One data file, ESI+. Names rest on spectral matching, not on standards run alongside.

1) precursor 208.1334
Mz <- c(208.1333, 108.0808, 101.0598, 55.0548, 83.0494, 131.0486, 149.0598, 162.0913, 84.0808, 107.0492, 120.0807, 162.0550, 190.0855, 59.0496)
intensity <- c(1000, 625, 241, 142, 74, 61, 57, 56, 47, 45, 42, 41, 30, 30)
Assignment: The ion is C12H18NO2+. RT 0.6 min.
Assigned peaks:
  m/z 208.1333 precursor
  m/z 162.0913 C10H12NO+ (C2H6O lost)
  m/z 149.0598 C9H9O2+ (C3H9N lost)
  m/z 131.0486 C9H7O+ (C3H11NO lost)
  m/z 120.0807 C8H10N+ (C4H8O2 lost)
  m/z 108.0808 C7H10N+
  m/z 107.0492 C7H7O+
  m/z 101.0598 C5H9O2+
  m/z 84.0808 C5H10N+
  m/z 83.0494 C5H7O+
  m/z 59.0496 C3H7O+
  m/z 55.0548 C4H7+

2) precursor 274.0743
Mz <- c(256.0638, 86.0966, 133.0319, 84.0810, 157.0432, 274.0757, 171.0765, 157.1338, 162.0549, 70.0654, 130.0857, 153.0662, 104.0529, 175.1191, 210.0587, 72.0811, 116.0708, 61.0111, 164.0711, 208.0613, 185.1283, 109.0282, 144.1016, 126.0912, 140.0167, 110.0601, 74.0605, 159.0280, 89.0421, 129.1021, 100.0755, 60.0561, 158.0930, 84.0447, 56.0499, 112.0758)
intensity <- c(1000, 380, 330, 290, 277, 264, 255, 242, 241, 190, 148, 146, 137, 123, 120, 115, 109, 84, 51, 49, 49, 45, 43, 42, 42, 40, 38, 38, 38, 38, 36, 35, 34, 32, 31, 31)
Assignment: Likely formula C11H15NO5S ([M+H]+, ion C11H16NO5S+). Class: Carboxylic acids and derivatives. RT 0.6 min.
Candidates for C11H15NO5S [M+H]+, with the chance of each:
  CSCCC(NC(=O)c1ccc(CO)o1)C(=O)O (in silico): 0.16
  not listed: 0.84
Assigned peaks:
  m/z 274.0757 precursor
  m/z 256.0638 C11H14NO4S+ (H2O lost)
  m/z 210.0587 C10H12NO2S+ (CH2O2 + H2O lost)
  m/z 208.0613 C10H10NO4+ (CH6OS lost)
  m/z 164.0711 C9H10NO2+
  m/z 162.0549 C9H8NO2+
  m/z 144.1016 C7H14NO2+
  m/z 140.0167 C6H6NOS+
  m/z 133.0319 C5H9O2S+
  m/z 130.0857 C6H12NO2+
  m/z 126.0912 C7H12NO+
  m/z 116.0708 C5H10NO2+
  m/z 110.0601 C6H8NO+
  m/z 109.0282 C6H5O2+
  m/z 104.0529 C4H10NS+
  m/z 86.0966 C5H12N+
  m/z 84.0810 C5H10N+
  m/z 72.0811 C4H10N+
  m/z 70.0654 C4H8N+
  m/z 61.0111 C2H5S+

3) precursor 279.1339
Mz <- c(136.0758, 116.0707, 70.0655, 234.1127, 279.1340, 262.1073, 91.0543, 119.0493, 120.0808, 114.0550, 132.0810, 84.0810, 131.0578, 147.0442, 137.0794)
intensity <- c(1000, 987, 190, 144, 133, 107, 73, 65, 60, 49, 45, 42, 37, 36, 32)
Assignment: Neutral formula C14H18N2O4 ([M+H]+); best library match tyrosyl-proline, SMILES NC(Cc1ccc(O)cc1)C(=O)N1CCCC1C(=O)O. Class: Organic acids and derivatives / Carboxylic acids and derivatives. RT 0.6 min.
Assigned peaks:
  m/z 279.1340 precursor
  m/z 262.1073 C14H16NO4+ (NH3 lost)
  m/z 234.1127 C13H16NO3+ (CH3NO lost)
  m/z 147.0442 C9H7O2+
  m/z 136.0758 C8H10NO+ tyrosine immonium
  m/z 132.0810 C9H10N+
  m/z 120.0808 C8H10N+ phenylalanine immonium
  m/z 119.0493 C8H7O+
  m/z 116.0707 C5H10NO2+
  m/z 114.0550 C5H8NO2+
  m/z 91.0543 C7H7+ benzyl/tropylium
  m/z 84.0810 C5H10N+
  m/z 70.0655 C4H8N+ pyrrolinium (proline/pyrrolidine immonium)

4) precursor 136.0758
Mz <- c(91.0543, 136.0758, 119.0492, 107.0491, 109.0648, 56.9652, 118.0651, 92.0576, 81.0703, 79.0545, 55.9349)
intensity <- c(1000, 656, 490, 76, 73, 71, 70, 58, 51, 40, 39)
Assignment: The ion is C8H10NO+. May be an in-source fragment of scan 3. RT 0.6 min.
Assigned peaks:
  m/z 136.0758 precursor
  m/z 119.0492 C8H7O+ (NH3 lost)
  m/z 118.0651 C8H8N+ (H2O lost)
  m/z 109.0648 C7H9O+ (HCN lost)
  m/z 107.0491 C7H7O+ (CH3N lost)
  m/z 91.0543 C7H7+ (CH3NO lost)
  m/z 81.0703 C6H9+ (C2HNO lost)
  m/z 79.0545 C6H7+ (C2H3NO lost)

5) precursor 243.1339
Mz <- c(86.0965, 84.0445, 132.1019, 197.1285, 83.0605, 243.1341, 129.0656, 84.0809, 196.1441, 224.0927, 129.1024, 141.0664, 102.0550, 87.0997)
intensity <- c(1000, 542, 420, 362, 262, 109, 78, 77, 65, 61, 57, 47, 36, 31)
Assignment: The ion is C11H19N2O4+. Class: Carboxylic acids and derivatives. RT 0.6 min.
Assigned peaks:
  m/z 243.1341 precursor
  m/z 197.1285 C10H17N2O2+ (CH2O2 lost)
  m/z 141.0664 C6H9N2O2+
  m/z 132.1019 C6H14NO2+
  m/z 129.1024 C6H13N2O+
  m/z 129.0656 C5H9N2O2+
  m/z 86.0965 C5H12N+
  m/z 84.0809 C5H10N+
  m/z 84.0445 C4H6NO+
  m/z 83.0605 C4H7N2+

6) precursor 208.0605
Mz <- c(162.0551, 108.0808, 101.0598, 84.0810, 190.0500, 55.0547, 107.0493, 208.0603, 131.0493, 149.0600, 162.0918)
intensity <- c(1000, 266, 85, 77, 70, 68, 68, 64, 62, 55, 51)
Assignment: Likely formula C10H9NO4 ([M+H]+, ion C10H10NO4+). RT 0.7 min.
Assigned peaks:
  m/z 208.0603 precursor
  m/z 190.0500 C10H8NO3+ (H2O lost)
  m/z 162.0551 C9H8NO2+ (CH2O2 lost)
  m/z 149.0600 C9H9O2+ (CHNO2 lost)
  m/z 131.0493 C9H7O+ (CH3NO3 lost)
  m/z 108.0808 C7H10N+ (C3O4 lost)
  m/z 107.0493 C7H7O+
  m/z 55.0547 C4H7+

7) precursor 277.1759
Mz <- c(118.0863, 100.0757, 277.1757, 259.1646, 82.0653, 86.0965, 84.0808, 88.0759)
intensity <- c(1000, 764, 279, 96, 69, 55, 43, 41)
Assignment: Likely formula C12H24N2O5 ([M+H]+, ion C12H25N2O5+). RT 0.7 min.
Assigned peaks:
  m/z 277.1757 precursor
  m/z 259.1646 C12H23N2O4+ (H2O lost)
  m/z 118.0863 C5H12NO2+
  m/z 100.0757 C5H10NO+
  m/z 88.0759 C4H10NO+
  m/z 86.0965 C5H12N+
  m/z 84.0808 C5H10N+
  m/z 82.0653 C5H8N+

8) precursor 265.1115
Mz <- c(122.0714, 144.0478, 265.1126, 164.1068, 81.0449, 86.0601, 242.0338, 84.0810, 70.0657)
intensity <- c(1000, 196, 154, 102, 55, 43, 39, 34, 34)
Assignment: The ion is C12H17N4OS+. Class: Diazines. RT 0.8 min.
Assigned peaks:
  m/z 265.1126 precursor
  m/z 164.1068 C10H14NO+
  m/z 144.0478 C6H10NOS+
  m/z 122.0714 C6H8N3+
  m/z 86.0601 C4H8NO+
  m/z 81.0449 C4H5N2+

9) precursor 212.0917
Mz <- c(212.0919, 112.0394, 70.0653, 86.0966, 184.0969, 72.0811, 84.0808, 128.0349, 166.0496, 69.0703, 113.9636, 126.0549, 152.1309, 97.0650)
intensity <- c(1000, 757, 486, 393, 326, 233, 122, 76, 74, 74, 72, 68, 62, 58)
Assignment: The ion is C10H14NO4+. RT 0.9 min.
Assigned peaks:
  m/z 212.0919 precursor
  m/z 184.0969 C9H14NO3+ (CO lost)
  m/z 166.0496 C8H8NO3+ (C2H6O lost)
  m/z 128.0349 C5H6NO3+ (C5H8O lost)
  m/z 126.0549 C6H8NO2+ (C4H6O2 lost)
  m/z 112.0394 C5H6NO2+
  m/z 97.0650 C6H9O+
  m/z 84.0808 C5H10N+
  m/z 72.0811 C4H10N+
  m/z 70.0653 C4H8N+
  m/z 69.0703 C5H9+

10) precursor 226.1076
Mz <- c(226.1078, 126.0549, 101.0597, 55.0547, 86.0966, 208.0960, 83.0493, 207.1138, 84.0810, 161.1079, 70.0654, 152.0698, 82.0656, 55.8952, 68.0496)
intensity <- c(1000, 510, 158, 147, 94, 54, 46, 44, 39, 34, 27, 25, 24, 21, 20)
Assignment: Likely formula C11H15NO4 ([M+H]+, ion C11H16NO4+). RT 0.9 min.
Candidates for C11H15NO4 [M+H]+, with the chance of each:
  5-(3-hydroxy-2-methyl-4-oxo-1-pyridinyl)pentanoic acid, Cc1c(O)c(=O)ccn1CCCCC(=O)O: 0.17
  Cc1cc(O)cc(=O)n1CCCCC(=O)O (in silico): 0.06
  not listed: 0.77
Assigned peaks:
  m/z 226.1078 precursor
  m/z 208.0960 C11H14NO3+ (H2O lost)
  m/z 152.0698 C8H10NO2+ (C3H6O2 lost)
  m/z 126.0549 C6H8NO2+
  m/z 101.0597 C5H9O2+
  m/z 86.0966 C5H12N+
  m/z 84.0810 C5H10N+
  m/z 83.0493 C5H7O+
  m/z 82.0656 C5H8N+
  m/z 70.0654 C4H8N+
  m/z 55.0547 C4H7+

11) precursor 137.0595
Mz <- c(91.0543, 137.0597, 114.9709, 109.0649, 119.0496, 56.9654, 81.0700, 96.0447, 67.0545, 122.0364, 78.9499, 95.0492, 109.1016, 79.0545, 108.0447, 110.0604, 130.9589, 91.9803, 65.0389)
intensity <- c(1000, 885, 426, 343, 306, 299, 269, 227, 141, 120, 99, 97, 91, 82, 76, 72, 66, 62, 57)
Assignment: The ion is C8H9O2+. RT 0.9 min.
Candidates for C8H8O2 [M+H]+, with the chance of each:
  Phenylacetic acid, O=C(O)Cc1ccccc1: 0.13
  5-[(E)-but-2-enylidene]furan-2-one, CC=CC=C1C=CC(=O)O1: 0.03
  not listed: 0.84
Assigned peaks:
  m/z 137.0597 precursor
  m/z 122.0364 C7H6O2+•
  m/z 119.0496 C8H7O+ (H2O lost)
  m/z 109.0649 C7H9O+ (CO lost)
  m/z 95.0492 C6H7O+ (C2H2O lost)
  m/z 91.0543 C7H7+ (CH2O2 lost)
  m/z 81.0700 C6H9+ (C2O2 lost)
  m/z 79.0545 C6H7+ (C2H2O2 lost)
  m/z 67.0545 C5H7+ (C3H2O2 lost)
  m/z 65.0389 C5H5+ (C3H4O2 lost)

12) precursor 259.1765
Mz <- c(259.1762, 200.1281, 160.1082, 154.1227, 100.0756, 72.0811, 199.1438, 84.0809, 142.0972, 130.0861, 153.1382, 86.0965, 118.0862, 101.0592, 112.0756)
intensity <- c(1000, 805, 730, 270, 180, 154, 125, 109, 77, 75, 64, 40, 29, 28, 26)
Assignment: Likely formula C11H22N4O3 ([M+H]+, ion C11H23N4O3+). Class: Carboxylic acids and derivatives. RT 0.9 min.
Candidates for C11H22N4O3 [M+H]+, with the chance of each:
  CC(C)C(NC(=O)CCCCNC(=N)N)C(=O)O (in silico): 0.19
  not listed: 0.81
Assigned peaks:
  m/z 259.1762 precursor
  m/z 200.1281 C10H18NO3+ (CH5N3 lost)
  m/z 199.1438 C10H19N2O2+ (CH4N2O lost)
  m/z 160.1082 C6H14N3O2+ (C5H9NO lost)
  m/z 154.1227 C9H16NO+
  m/z 153.1382 C9H17N2+
  m/z 142.0972 C6H12N3O+
  m/z 130.0861 C6H12NO2+
  m/z 100.0756 C5H10NO+
  m/z 86.0965 C5H12N+
  m/z 84.0809 C5H10N+
  m/z 72.0811 C4H10N+

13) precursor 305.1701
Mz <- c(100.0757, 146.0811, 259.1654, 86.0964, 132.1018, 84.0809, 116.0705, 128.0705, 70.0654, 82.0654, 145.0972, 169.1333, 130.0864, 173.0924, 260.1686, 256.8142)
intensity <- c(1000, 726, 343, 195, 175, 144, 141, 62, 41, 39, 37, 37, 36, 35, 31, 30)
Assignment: Likely formula C13H24N2O6 ([M+H]+, ion C13H25N2O6+). Class: Carboxylic acids and derivatives. RT 1.0 min.
Candidates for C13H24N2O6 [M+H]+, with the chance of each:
  CCC(C)C(NC(=O)C(NC(C)C(=O)O)C(C)O)C(=O)O (in silico): 0.05
  CCC(C)C(NC(=O)C(C)NC(C(=O)O)C(C)O)C(=O)O (in silico): 0.05
  not listed: 0.90
Assigned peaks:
  m/z 259.1654 C12H23N2O4+ (CH2O2 lost)
  m/z 146.0811 C6H12NO3+
  m/z 132.1018 C6H14NO2+
  m/z 128.0705 C6H10NO2+
  m/z 116.0705 C5H10NO2+
  m/z 100.0757 C5H10NO+
  m/z 86.0964 C5H12N+
  m/z 84.0809 C5H10N+
  m/z 70.0654 C4H8N+

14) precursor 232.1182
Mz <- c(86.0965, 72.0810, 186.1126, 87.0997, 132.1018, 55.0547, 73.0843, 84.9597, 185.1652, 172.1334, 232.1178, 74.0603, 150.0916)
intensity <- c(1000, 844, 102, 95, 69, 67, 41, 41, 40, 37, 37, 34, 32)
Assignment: Likely formula C10H17NO5 ([M+H]+, ion C10H18NO5+). Class: Carboxylic acids and derivatives. RT 1.0 min.
Assigned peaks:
  m/z 232.1178 precursor
  m/z 186.1126 C9H16NO3+ (CH2O2 lost)
  m/z 132.1018 C6H14NO2+
  m/z 86.0965 C5H12N+
  m/z 72.0810 C4H10N+
  m/z 55.0547 C4H7+

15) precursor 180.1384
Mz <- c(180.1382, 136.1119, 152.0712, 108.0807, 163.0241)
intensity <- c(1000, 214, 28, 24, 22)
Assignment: The ion is C11H18NO+. RT 1.0 min.
Assigned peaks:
  m/z 180.1382 precursor
  m/z 136.1119 C9H14N+ (C2H4O lost)
  m/z 108.0807 C7H10N+ (C4H8O lost)

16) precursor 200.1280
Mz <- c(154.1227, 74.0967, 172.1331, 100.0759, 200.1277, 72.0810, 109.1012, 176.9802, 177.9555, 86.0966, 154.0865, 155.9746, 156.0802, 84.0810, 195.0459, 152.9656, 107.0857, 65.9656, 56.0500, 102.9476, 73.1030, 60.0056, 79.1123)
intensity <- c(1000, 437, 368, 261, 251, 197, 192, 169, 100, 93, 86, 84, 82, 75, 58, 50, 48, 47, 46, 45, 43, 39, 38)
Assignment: The ion is C10H18NO3+. RT 1.1 min.
Assigned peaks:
  m/z 200.1277 precursor
  m/z 172.1331 C9H18NO2+ (CO lost)
  m/z 154.1227 C9H16NO+ (CH2O2 lost)
  m/z 154.0865 C8H12NO2+ (C2H6O lost)
  m/z 109.1012 C8H13+ (C2H5NO3 lost)
  m/z 107.0857 C8H11+ (C2H7NO3 lost)
  m/z 100.0759 C5H10NO+
  m/z 86.0966 C5H12N+
  m/z 84.0810 C5H10N+
  m/z 74.0967 C4H12N+
  m/z 72.0810 C4H10N+
  m/z 56.0500 C3H6N+

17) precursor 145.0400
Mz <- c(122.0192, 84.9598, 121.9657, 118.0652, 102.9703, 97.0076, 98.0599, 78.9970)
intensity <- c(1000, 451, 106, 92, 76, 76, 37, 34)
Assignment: No confident match or formula. RT 1.1 min.

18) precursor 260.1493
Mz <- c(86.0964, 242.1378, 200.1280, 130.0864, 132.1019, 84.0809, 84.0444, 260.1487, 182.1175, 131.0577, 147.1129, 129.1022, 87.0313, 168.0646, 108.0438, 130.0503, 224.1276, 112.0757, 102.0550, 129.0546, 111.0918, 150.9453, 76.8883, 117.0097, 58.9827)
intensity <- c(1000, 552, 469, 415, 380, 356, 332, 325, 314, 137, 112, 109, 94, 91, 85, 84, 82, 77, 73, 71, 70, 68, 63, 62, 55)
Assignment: Likely formula C12H21NO5 ([M+H]+, ion C12H22NO5+). RT 1.1 min.
Assigned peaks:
  m/z 260.1487 precursor
  m/z 242.1378 C12H20NO4+ (H2O lost)
  m/z 224.1276 C12H18NO3+ (2 H2O lost)
  m/z 200.1280 C10H18NO3+ (C2H4O2 lost)
  m/z 182.1175 C10H16NO2+ (C2H6O3 lost)
  m/z 132.1019 C6H14NO2+
  m/z 130.0864 C6H12NO2+
  m/z 130.0503 C5H8NO3+
  m/z 129.0546 C6H9O3+
  m/z 112.0757 C6H10NO+
  m/z 108.0438 C6H6NO+
  m/z 102.0550 C4H8NO2+
  m/z 86.0964 C5H12N+
  m/z 84.0809 C5H10N+
  m/z 84.0444 C4H6NO+

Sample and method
Sample origin: Mus musculus
Instrument: Q Exactive
This injection: treatment: BBS (control); latitude and longitude as deposited: 42.06 N, 87.67 W; method: C18 reverse phase, positive mode, Q Exactive; extract: methanol-water (1:1); time: necropsy; material: stool; sleep: ad libitum; strain: C57BL/6N
Study: ONR Primary - Stool
Tags: sleep, GNPS, ONR, Stool, Metabolomics
